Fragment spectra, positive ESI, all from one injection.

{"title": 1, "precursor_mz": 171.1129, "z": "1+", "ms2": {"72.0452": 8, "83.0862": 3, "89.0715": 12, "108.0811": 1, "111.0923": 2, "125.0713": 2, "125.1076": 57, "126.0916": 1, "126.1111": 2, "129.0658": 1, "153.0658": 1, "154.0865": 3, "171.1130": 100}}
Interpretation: Composition C8H15N2O2+; not identified further. Retention 1.5 min. Energy setting: 35.
Peak formulas, by exact mass: 72.0452 C3H6NO+ (C5H9NO lost) | 83.0862 C6H11+ (C2H4N2O2 lost) | 89.0715 C3H9N2O+ (C5H6O lost) | 125.1076 C7H13N2+ (CH2O2 lost) | 154.0865 C8H12NO2+ (NH3 lost) | 171.1130 C8H15N2O2+ precursor

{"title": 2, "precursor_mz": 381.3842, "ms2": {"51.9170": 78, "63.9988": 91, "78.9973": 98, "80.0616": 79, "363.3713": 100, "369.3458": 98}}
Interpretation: No annotation. Retention 1.5 min. Energy setting: 35.

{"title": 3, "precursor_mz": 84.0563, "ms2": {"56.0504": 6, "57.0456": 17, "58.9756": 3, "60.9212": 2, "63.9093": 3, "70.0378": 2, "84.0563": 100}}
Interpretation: Not annotated. Retention 1.5 min. Energy setting: 35.

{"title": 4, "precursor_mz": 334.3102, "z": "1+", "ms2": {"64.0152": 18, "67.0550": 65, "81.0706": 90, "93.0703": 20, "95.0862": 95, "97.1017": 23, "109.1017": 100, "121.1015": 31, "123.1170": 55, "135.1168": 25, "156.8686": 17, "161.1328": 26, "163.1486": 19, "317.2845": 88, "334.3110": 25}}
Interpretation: Composition C22H40NO+; not identified further. Retention 1.5 min. Energy setting: 35.
Peak formulas, by exact mass: 67.0550 C5H7+ | 81.0706 C6H9+ | 93.0703 C7H9+ | 95.0862 C7H11+ | 97.1017 C7H13+ | 109.1017 C8H13+ | 121.1015 C9H13+ | 123.1170 C9H15+ | 135.1168 C10H15+ | 161.1328 C12H17+ | 163.1486 C12H19+ | 317.2845 C22H37O+ (NH3 lost) | 334.3110 C22H40NO+ precursor

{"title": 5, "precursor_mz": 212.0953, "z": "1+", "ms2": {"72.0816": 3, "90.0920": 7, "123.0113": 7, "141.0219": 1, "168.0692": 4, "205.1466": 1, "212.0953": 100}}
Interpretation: Composition C7H18NO4S+; not identified further. Class: Organic sulfonic acids and derivatives. Retention 1.5 min. Energy setting: 35.
Peak formulas, by exact mass: 72.0816 C4H10N+ | 90.0920 C4H12NO+ | 123.0113 C3H7O3S+ (C4H11NO lost) | 141.0219 C3H9O4S+ (C4H9N lost) | 168.0692 C5H14NO3S+ (C2H4O lost) | 212.0953 C7H18NO4S+ precursor

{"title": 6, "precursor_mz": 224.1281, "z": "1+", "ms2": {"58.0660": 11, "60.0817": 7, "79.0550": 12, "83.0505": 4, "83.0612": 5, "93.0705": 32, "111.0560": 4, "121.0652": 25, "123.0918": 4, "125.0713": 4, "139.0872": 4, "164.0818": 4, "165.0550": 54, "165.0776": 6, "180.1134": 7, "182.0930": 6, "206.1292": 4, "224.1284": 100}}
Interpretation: Composition C12H18NO3+; not identified further. Retention 1.5 min. Energy setting: 35.
Peak formulas, by exact mass: 58.0660 C3H8N+ | 60.0817 C3H10N+ | 79.0550 C6H7+ | 93.0705 C7H9+ | 121.0652 C8H9O+ | 165.0550 C9H9O3+ (C3H9N lost) | 224.1284 C12H18NO3+ precursor

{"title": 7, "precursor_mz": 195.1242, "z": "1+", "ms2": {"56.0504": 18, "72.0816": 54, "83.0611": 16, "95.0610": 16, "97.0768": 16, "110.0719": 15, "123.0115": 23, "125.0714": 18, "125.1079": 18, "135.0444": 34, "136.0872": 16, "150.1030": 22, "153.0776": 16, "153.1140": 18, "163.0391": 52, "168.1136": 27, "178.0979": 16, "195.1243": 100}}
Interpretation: Composition C9H15N4O+; not identified further. This ion alone may not settle the call. Retention 1.6 min. Energy setting: 35.
Peak formulas, by exact mass: 56.0504 C3H6N+ | 72.0816 C4H10N+ | 83.0611 C4H7N2+ | 95.0610 C5H7N2+ | 97.0768 C5H9N2+ (C4H6N2O lost) | 110.0719 C5H8N3+ (C4H7NO lost) | 125.0714 C6H9N2O+ (C3H6N2 lost) | 125.1079 C7H13N2+ (C2H2N2O lost) | 136.0872 C7H10N3+ (C2H5NO lost) | 150.1030 C8H12N3+ (CH3NO lost) | 153.0776 C6H9N4O+ (C3H6 lost) | 153.1140 C7H13N4+ (C2H2O lost) | 168.1136 C8H14N3O+ (HCN lost) | 178.0979 C9H12N3O+ (NH3 lost) | 195.1243 C9H15N4O+ precursor

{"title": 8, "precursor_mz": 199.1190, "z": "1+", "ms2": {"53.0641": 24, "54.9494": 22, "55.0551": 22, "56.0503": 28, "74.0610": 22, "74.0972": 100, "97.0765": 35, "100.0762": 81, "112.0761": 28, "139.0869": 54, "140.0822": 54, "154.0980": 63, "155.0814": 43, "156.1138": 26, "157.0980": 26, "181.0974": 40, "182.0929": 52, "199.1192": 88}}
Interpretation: Composition C8H15N4O2+; not identified further. Class: Carboxylic acids and derivatives. Retention 1.6 min. Energy setting: 35.
Peak formulas, by exact mass: 55.0551 C4H7+ | 56.0503 C3H6N+ | 74.0610 C3H8NO+ | 74.0972 C4H12N+ | 97.0765 C5H9N2+ | 100.0762 C5H10NO+ (C3H5N3O lost) | 112.0761 C6H10NO+ (C2H5N3O lost) | 139.0869 C7H11N2O+ (CH4N2O lost) | 140.0822 C6H10N3O+ (C2H5NO lost) | 154.0980 C7H12N3O+ (CH3NO lost) | 155.0814 C7H11N2O2+ (CH4N2 lost) | 156.1138 C7H14N3O+ (HNCO lost) | 157.0980 C7H13N2O2+ (CH2N2 lost) | 182.0929 C8H12N3O2+ (NH3 lost) | 199.1192 C8H15N4O2+ precursor

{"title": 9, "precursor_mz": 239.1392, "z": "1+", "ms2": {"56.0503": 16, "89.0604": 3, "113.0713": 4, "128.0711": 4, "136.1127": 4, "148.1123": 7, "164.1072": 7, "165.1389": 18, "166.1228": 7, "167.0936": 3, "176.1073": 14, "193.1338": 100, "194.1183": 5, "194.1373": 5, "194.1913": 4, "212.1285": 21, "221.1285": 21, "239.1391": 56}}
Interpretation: Composition C12H19N2O3+; not identified further. Class: Carboxylic acids and derivatives. Retention 1.6 min. Energy setting: 35.
Peak formulas, by exact mass: 56.0503 C3H6N+ | 128.0711 C6H10NO2+ | 148.1123 C10H14N+ (C2H5NO3 lost) | 164.1072 C10H14NO+ (C2H5NO2 lost) | 165.1389 C10H17N2+ (C2H2O3 lost) | 166.1228 C10H16NO+ (C2H3NO2 lost) | 176.1073 C11H14NO+ (CH5NO2 lost) | 193.1338 C11H17N2O+ (CH2O2 lost) | 194.1183 C11H16NO2+ (CH3NO lost) | 212.1285 C11H18NO3+ (HCN lost) | 221.1285 C12H17N2O2+ (H2O lost) | 239.1391 C12H19N2O3+ precursor

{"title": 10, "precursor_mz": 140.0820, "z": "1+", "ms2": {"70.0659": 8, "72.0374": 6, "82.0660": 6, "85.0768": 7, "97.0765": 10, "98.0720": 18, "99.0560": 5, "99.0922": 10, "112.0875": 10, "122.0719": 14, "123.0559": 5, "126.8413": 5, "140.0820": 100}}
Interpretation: Composition C6H10N3O+; not identified further. Retention 1.6 min. Energy setting: 35.
Peak formulas, by exact mass: 70.0659 C4H8N+ (C2H2N2O lost) | 82.0660 C5H8N+ (CH2N2O lost) | 85.0768 C4H9N2+ (C2HNO lost) | 97.0765 C5H9N2+ (HNCO lost) | 98.0720 C4H8N3+ (C2H2O lost) | 99.0560 C4H7N2O+ (C2H3N lost) | 112.0875 C5H10N3+ (CO lost) | 122.0719 C6H8N3+ (H2O lost) | 123.0559 C6H7N2O+ (NH3 lost) | 140.0820 C6H10N3O+ precursor

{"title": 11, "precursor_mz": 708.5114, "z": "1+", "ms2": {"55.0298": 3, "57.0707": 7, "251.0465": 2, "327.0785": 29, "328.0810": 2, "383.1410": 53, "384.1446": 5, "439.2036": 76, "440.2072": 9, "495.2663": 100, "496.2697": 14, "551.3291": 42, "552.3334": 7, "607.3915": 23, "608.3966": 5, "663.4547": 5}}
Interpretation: Unknown. Retention 1.6 min. Energy setting: 35.

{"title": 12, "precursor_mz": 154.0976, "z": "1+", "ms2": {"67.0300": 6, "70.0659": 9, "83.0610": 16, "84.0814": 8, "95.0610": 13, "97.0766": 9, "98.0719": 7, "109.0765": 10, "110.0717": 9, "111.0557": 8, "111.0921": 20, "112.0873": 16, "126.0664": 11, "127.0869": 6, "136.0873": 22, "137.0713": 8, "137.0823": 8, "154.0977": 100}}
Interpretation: Composition C7H12N3O+; not identified further. May be an in-source fragment of scan 8. Retention 1.6 min. Energy setting: 35.
Peak formulas, by exact mass: 67.0300 C3H3N2+ (C4H9NO lost) | 70.0659 C4H8N+ (C3H4N2O lost) | 83.0610 C4H7N2+ (C3H5NO lost) | 84.0814 C5H10N+ (C2H2N2O lost) | 95.0610 C5H7N2+ (C2H5NO lost) | 97.0766 C5H9N2+ (C2H3NO lost) | 98.0719 C4H8N3+ (C3H4O lost) | 109.0765 C6H9N2+ (CH3NO lost) | 110.0717 C5H8N3+ (C2H4O lost) | 111.0557 C5H7N2O+ (C2H5N lost) | 111.0921 C6H11N2+ (HNCO lost) | 112.0873 C5H10N3+ (C2H2O lost) | 126.0664 C5H8N3O+ (C2H4 lost) | 127.0869 C6H11N2O+ (HCN lost) | 136.0873 C7H10N3+ (H2O lost) | 137.0713 C7H9N2O+ (NH3 lost) | 154.0977 C7H12N3O+ precursor

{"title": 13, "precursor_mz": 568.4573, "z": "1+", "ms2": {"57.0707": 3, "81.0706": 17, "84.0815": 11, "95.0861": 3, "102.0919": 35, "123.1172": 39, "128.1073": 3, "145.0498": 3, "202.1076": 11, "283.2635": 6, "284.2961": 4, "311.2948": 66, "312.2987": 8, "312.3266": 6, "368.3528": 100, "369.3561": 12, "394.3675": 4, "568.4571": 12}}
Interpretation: Composition C33H62NO6+; not identified further. Class: Fatty Acyls. Retention 1.7 min. Energy setting: 35.
Peak formulas, by exact mass: 81.0706 C6H9+ | 84.0815 C5H10N+ | 102.0919 C5H12NO+ | 123.1172 C9H15+ | 202.1076 C9H16NO4+ | 283.2635 C18H35O2+ | 311.2948 C20H39O2+ | 312.3266 C20H42NO+ | 368.3528 C23H46NO2+ | 568.4571 C33H62NO6+ precursor

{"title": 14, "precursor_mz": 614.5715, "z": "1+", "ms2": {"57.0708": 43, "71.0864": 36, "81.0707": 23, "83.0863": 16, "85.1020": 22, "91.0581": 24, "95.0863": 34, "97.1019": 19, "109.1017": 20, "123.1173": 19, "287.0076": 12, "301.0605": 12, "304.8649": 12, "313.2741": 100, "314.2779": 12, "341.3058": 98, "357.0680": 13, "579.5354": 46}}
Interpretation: Composition C37H76NO5+; not identified further. Retention 1.7 min. Energy setting: 35.
Peak formulas, by exact mass: 57.0708 C4H9+ | 71.0864 C5H11+ | 81.0707 C6H9+ | 83.0863 C6H11+ | 85.1020 C6H13+ | 95.0863 C7H11+ | 97.1019 C7H13+ | 109.1017 C8H13+ | 123.1173 C9H15+ | 313.2741 C19H37O3+ | 341.3058 C21H41O3+ | 579.5354 C37H71O4+ (H2O + NH3 lost)

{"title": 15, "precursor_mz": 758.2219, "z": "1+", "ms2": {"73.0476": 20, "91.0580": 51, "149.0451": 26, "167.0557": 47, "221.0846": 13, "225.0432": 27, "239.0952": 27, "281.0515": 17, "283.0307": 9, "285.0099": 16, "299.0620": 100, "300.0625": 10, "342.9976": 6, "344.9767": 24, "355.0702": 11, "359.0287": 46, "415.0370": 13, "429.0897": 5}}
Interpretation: Not annotated. Retention 1.7 min. Energy setting: 35.

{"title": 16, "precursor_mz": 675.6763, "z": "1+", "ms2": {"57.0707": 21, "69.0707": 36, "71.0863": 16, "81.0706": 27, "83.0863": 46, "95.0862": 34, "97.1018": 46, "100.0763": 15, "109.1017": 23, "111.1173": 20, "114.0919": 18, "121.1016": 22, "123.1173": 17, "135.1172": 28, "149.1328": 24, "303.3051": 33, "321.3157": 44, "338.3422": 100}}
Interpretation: Composition C44H87N2O2+; not identified further. Class: Fatty Acyls. Retention 1.7 min. Energy setting: 35.
Peak formulas, by exact mass: 57.0707 C4H9+ | 69.0707 C5H9+ | 71.0863 C5H11+ | 81.0706 C6H9+ | 83.0863 C6H11+ | 95.0862 C7H11+ | 97.1018 C7H13+ | 100.0763 C5H10NO+ | 109.1017 C8H13+ | 111.1173 C8H15+ | 114.0919 C6H12NO+ | 121.1016 C9H13+ | 123.1173 C9H15+ | 135.1172 C10H15+ | 149.1328 C11H17+ | 303.3051 C22H39+ | 321.3157 C22H41O+ | 338.3422 C22H44NO+

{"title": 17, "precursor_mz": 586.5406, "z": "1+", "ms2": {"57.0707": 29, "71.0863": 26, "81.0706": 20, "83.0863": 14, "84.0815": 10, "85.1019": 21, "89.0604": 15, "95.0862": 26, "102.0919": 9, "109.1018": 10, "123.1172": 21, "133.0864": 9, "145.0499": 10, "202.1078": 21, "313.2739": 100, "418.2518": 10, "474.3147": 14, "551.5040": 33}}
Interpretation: Composition C35H72NO5+; not identified further. Class: Glycerolipids. Retention 1.7 min. Energy setting: 35.
Peak formulas, by exact mass: 57.0707 C4H9+ | 71.0863 C5H11+ | 81.0706 C6H9+ | 83.0863 C6H11+ | 85.1019 C6H13+ | 95.0862 C7H11+ | 109.1018 C8H13+ | 123.1172 C9H15+ | 145.0499 C6H9O4+ | 202.1078 C9H16NO4+ | 313.2739 C19H37O3+ | 551.5040 C35H67O4+ (H2O + NH3 lost)

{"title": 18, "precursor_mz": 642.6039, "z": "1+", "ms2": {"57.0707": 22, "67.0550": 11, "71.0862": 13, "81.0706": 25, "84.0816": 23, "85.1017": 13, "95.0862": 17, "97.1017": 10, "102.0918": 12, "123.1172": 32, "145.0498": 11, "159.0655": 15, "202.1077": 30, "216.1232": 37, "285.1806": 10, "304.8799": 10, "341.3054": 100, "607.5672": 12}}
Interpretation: Composition C39H80NO5+; not identified further. Class: Glycerolipids. Retention 1.7 min. Energy setting: 35.
Peak formulas, by exact mass: 57.0707 C4H9+ | 67.0550 C5H7+ | 71.0862 C5H11+ | 81.0706 C6H9+ | 85.1017 C6H13+ | 95.0862 C7H11+ | 97.1017 C7H13+ | 123.1172 C9H15+ | 145.0498 C6H9O4+ | 159.0655 C7H11O4+ | 202.1077 C9H16NO4+ | 216.1232 C10H18NO4+ | 341.3054 C21H41O3+ | 607.5672 C39H75O4+ (H2O + NH3 lost)

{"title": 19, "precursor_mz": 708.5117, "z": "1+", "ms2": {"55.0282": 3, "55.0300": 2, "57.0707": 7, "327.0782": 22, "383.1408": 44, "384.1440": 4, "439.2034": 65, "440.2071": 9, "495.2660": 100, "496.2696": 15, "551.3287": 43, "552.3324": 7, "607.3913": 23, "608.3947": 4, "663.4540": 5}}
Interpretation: No annotation. Retention 1.8 min. Energy setting: 35.

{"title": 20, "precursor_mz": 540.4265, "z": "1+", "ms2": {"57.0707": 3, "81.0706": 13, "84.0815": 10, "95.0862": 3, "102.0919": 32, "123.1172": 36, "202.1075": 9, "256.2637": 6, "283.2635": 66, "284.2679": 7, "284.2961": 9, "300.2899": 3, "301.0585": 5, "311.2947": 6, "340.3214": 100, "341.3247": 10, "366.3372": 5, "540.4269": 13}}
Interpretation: Composition C31H58NO6+; not identified further. Class: Fatty Acyls. Retention 1.8 min. Energy setting: 35.
Peak formulas, by exact mass: 81.0706 C6H9+ | 84.0815 C5H10N+ | 102.0919 C5H12NO+ | 123.1172 C9H15+ | 202.1075 C9H16NO4+ | 256.2637 C16H34NO+ | 283.2635 C18H35O2+ | 284.2961 C18H38NO+ | 311.2947 C20H39O2+ | 340.3214 C21H42NO2+ | 366.3372 C23H44NO2+ | 540.4269 C31H58NO6+ precursor

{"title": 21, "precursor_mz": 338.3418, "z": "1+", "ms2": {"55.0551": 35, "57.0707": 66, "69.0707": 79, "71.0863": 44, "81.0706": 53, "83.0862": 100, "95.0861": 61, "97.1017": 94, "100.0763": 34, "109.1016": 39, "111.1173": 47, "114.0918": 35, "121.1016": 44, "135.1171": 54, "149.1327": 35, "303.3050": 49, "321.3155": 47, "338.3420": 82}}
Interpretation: Composition C22H44NO+; not identified further. May be an in-source fragment. Retention 1.8 min. Energy setting: 35.
Peak formulas, by exact mass: 55.0551 C4H7+ | 57.0707 C4H9+ | 69.0707 C5H9+ | 71.0863 C5H11+ | 81.0706 C6H9+ | 83.0862 C6H11+ | 95.0861 C7H11+ | 97.1017 C7H13+ | 100.0763 C5H10NO+ | 109.1016 C8H13+ | 111.1173 C8H15+ | 114.0918 C6H12NO+ | 121.1016 C9H13+ | 135.1171 C10H15+ | 149.1327 C11H17+ | 303.3050 C22H39+ (H2O + NH3 lost) | 321.3155 C22H41O+ (NH3 lost) | 338.3420 C22H44NO+ precursor

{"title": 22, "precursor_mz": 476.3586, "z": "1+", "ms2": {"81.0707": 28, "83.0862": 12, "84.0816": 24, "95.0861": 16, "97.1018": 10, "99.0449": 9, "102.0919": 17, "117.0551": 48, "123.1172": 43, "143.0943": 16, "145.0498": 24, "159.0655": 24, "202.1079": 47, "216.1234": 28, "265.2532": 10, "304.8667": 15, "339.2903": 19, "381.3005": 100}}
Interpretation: Composition C25H50NO7+; not identified further. Retention 1.9 min. Energy setting: 35.
Peak formulas, by exact mass: 81.0707 C6H9+ | 83.0862 C6H11+ | 95.0861 C7H11+ | 97.1018 C7H13+ | 99.0449 C5H7O2+ | 117.0551 C5H9O3+ | 123.1172 C9H15+ | 145.0498 C6H9O4+ | 159.0655 C7H11O4+ | 202.1079 C9H16NO4+ | 216.1234 C10H18NO4+ | 265.2532 C18H33O+ | 339.2903 C21H39O3+ | 381.3005 C23H41O4+ (C2H9NO3 lost)

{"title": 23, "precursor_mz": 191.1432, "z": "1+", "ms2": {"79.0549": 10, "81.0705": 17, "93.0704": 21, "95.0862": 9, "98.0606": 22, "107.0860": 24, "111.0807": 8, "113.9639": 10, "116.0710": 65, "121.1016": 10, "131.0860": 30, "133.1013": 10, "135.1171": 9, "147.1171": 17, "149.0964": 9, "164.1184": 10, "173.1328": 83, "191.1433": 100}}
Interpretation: Composition C13H19O+; not identified further. Retention 1.9 min. Energy setting: 35.
Peak formulas, by exact mass: 79.0549 C6H7+ | 81.0705 C6H9+ | 93.0704 C7H9+ (C6H10O lost) | 95.0862 C7H11+ (C6H8O lost) | 107.0860 C8H11+ (C5H8O lost) | 111.0807 C7H11O+ (C6H8 lost) | 121.1016 C9H13+ (C4H6O lost) | 131.0860 C10H11+ (C3H8O lost) | 133.1013 C10H13+ (C3H6O lost) | 135.1171 C10H15+ (C3H4O lost) | 147.1171 C11H15+ (C2H4O lost) | 149.0964 C10H13O+ (C3H6 lost) | 173.1328 C13H17+ (H2O lost) | 191.1433 C13H19O+ precursor

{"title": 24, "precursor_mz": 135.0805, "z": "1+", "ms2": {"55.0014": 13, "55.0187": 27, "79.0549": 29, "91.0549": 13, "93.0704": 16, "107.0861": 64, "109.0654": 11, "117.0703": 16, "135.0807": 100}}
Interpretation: Composition C9H11O+; not identified further. Retention 1.9 min. Energy setting: 35.
Peak formulas, by exact mass: 55.0187 C3H3O+ (C6H8 lost) | 79.0549 C6H7+ (C3H4O lost) | 91.0549 C7H7+ (C2H4O lost) | 93.0704 C7H9+ (C2H2O lost) | 107.0861 C8H11+ (CO lost) | 109.0654 C7H9O+ (C2H2 lost) | 117.0703 C9H9+ (H2O lost) | 135.0807 C9H11O+ precursor

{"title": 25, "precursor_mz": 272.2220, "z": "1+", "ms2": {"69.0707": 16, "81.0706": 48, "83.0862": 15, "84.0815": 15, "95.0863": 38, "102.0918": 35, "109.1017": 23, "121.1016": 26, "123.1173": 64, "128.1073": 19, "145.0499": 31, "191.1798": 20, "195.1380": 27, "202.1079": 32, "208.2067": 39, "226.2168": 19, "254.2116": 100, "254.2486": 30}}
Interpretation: Composition C15H30NO3+; not identified further. Retention 2.0 min. Energy setting: 35.
Peak formulas, by exact mass: 69.0707 C5H9+ | 81.0706 C6H9+ | 83.0862 C6H11+ | 95.0863 C7H11+ | 109.1017 C8H13+ | 121.1016 C9H13+ | 123.1173 C9H15+ | 191.1798 C14H23+ (CH7NO3 lost) | 195.1380 C12H19O2+ (C3H11NO lost) | 208.2067 C14H26N+ (CH2O2 + H2O lost) | 226.2168 C14H28NO+ (CH2O2 lost) | 254.2116 C15H28NO2+ (H2O lost)

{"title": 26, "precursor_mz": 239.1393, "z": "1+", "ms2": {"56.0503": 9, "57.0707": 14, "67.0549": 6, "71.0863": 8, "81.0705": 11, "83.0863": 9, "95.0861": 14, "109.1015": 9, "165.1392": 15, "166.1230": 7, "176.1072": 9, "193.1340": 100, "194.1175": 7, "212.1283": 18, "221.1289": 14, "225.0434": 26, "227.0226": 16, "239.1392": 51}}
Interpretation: Composition C12H19N2O3+; not identified further. Retention 2.0 min. Energy setting: 35.
Candidates for C12H18N2O3 [M+H]+, with the chance of each: 4% O=C(O)C1C2CNCC(C2)C2CCCC(=O)N21 | 4% 2-amino-6-(2-formyl-5-methylpyrrol-1-yl)hexanoic acid, Cc1ccc(C=O)n1CCCCC(N)C(=O)O (in silico) | 3% O=C(O)C1CC2(CN1)CC1(CCCC1)NC2=O | 89% other
Peak formulas, by exact mass: 56.0503 C3H6N+ | 57.0707 C4H9+ | 67.0549 C5H7+ | 71.0863 C5H11+ | 81.0705 C6H9+ | 83.0863 C6H11+ | 95.0861 C7H11+ | 109.1015 C8H13+ | 165.1392 C10H17N2+ (C2H2O3 lost) | 166.1230 C10H16NO+ (C2H3NO2 lost) | 176.1072 C11H14NO+ (CH5NO2 lost) | 193.1340 C11H17N2O+ (CH2O2 lost) | 194.1175 C11H16NO2+ (CH3NO lost) | 212.1283 C11H18NO3+ (HCN lost) | 221.1289 C12H17N2O2+ (H2O lost) | 239.1392 C12H19N2O3+ precursor

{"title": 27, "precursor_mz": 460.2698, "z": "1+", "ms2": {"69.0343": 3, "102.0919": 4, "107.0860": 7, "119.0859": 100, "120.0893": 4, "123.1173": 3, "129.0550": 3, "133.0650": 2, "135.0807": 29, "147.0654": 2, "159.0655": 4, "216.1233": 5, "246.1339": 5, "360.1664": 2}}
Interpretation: Level 4: C26H38NO6+. Retention 2.0 min. Energy setting: 35.
Peak formulas, by exact mass: 102.0919 C5H12NO+ | 107.0860 C8H11+ | 119.0859 C9H11+ | 135.0807 C9H11O+ | 159.0655 C7H11O4+ | 216.1233 C10H18NO4+ | 246.1339 C11H20NO5+

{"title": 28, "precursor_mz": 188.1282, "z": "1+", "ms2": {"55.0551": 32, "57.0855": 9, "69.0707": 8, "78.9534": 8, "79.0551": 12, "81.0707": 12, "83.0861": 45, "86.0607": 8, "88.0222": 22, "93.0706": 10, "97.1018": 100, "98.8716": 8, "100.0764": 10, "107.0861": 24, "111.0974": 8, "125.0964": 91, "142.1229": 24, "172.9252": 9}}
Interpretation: Ion C9H18NO3+, likely [M+H]+ of C9H17NO3; structure open. Retention 2.0 min. Energy setting: 35.
Peak formulas, by exact mass: 55.0551 C4H7+ | 69.0707 C5H9+ | 79.0551 C6H7+ | 81.0707 C6H9+ | 83.0861 C6H11+ | 86.0607 C4H8NO+ | 93.0706 C7H9+ (C2H9NO3 lost) | 97.1018 C7H13+ (C2H5NO3 lost) | 100.0764 C5H10NO+ (C4H8O2 lost) | 107.0861 C8H11+ (CH7NO3 lost) | 125.0964 C8H13O+ (CH5NO2 lost) | 142.1229 C8H16NO+ (CH2O2 lost)

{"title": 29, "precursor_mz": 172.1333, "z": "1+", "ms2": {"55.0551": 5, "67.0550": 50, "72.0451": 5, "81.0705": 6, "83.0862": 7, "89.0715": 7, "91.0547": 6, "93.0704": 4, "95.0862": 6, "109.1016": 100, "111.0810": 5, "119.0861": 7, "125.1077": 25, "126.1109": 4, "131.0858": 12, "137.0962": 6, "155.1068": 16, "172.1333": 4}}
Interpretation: Composition C9H18NO2+; not identified further. Retention 2.0 min. Energy setting: 35.
Peak formulas, by exact mass: 55.0551 C4H7+ | 67.0550 C5H7+ | 72.0451 C3H6NO+ | 81.0705 C6H9+ (C3H9NO2 lost) | 83.0862 C6H11+ (C3H7NO2 lost) | 91.0547 C7H7+ (C2H11NO2 lost) | 95.0862 C7H11+ (C2H7NO2 lost) | 109.1016 C8H13+ (CH5NO2 lost) | 111.0810 C7H11O+ (C2H7NO lost) | 119.0861 C9H11+ (2 H2O + NH3 lost) | 137.0962 C9H13O+ (H2O + NH3 lost) | 155.1068 C9H15O2+ (NH3 lost) | 172.1333 C9H18NO2+ precursor

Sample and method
Organism: Bacteroides thetaiotaomicron
Instrument: Thermo Q-Exactive HF
Material: microbial cells
Method: HILIC-HRMS
Treatment: 13C-labelled inulin tracer
Strain: ATCC 29148
Time: 24 h
Dataset: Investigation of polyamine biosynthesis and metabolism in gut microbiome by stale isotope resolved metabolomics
